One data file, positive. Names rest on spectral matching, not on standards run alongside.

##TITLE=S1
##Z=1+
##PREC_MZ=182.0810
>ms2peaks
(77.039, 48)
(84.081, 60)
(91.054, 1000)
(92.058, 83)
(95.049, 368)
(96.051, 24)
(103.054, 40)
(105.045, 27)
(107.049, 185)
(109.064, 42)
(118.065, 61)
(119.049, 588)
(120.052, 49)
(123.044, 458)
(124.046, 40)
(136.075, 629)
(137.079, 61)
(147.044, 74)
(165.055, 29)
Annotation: Neutral formula C9H11NO3 ([M+H]+); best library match Tyrosine, SMILES c1cc(O)ccc1CC(N)C(=O)O. Compound class: Organic acids and derivatives / Carboxylic acids and derivatives. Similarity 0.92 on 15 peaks. It comes off at 0.4 min.
Assigned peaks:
  147.044: C9H7O2+ (H2O + NH3 lost)
  136.075: C8H10NO+ tyrosine immonium
  123.044: C7H7O2+ (C2H5NO lost)
  119.049: C8H7O+ (CH5NO2 lost)
  118.065: C8H8N+ (CH2O2 + H2O lost)
  109.064: C7H9O+ (piece *Cc1ccc(O)cc1)
  107.049: C7H7O+ hydroxybenzyl
  103.054: C8H7+ (CH5NO3 lost)
  95.049: C6H7O+ (piece *c1ccc(O)cc1)
  91.054: C7H7+ benzyl/tropylium
  77.039: C6H5+ phenyl

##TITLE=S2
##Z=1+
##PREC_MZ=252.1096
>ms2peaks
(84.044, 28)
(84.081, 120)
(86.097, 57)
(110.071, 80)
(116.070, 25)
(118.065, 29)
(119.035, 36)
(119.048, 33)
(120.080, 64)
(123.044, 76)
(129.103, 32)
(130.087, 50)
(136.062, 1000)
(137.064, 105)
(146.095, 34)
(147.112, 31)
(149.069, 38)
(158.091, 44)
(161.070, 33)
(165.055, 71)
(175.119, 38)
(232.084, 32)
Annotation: C10H14N5O3+; most likely C10H13N5O3 as [M+H]+. No structure assigned. (p = 0.91). It comes off at 0.5 min.
Ranked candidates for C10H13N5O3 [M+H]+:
  cordycepin, Nc1ncnc2c1ncn2C1OC(CO)CC1O (0.30)
  Deoxyadenosine, Nc1ncnc2c1ncn2C1CC(O)C(CO)O1 (0.06)
  5'-deoxyadenosine, CC1OC(n2cnc3c(N)ncnc32)C(O)C1O (0.04)
  not listed (0.60)
Assigned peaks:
  158.091: C6H12N3O2+ (C4H2N2O lost)
  136.062: C5H6N5+
  123.044: C7H7O2+
  120.080: C8H10N+
  110.071: C5H8N3+
  84.081: C5H10N+

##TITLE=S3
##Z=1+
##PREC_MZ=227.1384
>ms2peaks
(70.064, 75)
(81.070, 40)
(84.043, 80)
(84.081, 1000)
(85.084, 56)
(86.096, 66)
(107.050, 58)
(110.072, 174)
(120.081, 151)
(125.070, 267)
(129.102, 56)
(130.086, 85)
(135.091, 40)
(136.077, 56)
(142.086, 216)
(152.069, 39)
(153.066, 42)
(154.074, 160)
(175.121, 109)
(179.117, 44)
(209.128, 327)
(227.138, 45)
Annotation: C11H19N2O3+; most likely C11H18N2O3 as [M+H]+. No structure assigned. Class: Carboxylic acids and derivatives. (p = 0.76). It comes off at 0.5 min.
Assigned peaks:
  227.138: C11H19N2O3+ precursor
  209.128: C11H17N2O2+ (H2O lost)
  179.117: C10H15N2O+ (CH4O2 lost)
  142.086: C7H12NO2+ (C4H7NO lost)
  130.086: C6H12NO2+ (C5H7NO lost)
  129.102: C6H13N2O+ (C5H6O2 lost)
  125.070: C6H9N2O+
  120.081: C8H10N+
  86.096: C5H12N+
  84.081: C5H10N+
  84.043: C4H6NO+
  70.064: C4H8N+

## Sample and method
Sample origin: Mus musculus
Acquired on: maXis
Preparation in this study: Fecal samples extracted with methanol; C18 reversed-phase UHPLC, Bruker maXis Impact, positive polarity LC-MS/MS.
Material: feces
Extract: methanol
Method: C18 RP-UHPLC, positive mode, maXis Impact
Dataset: SEED Mouse Fecal
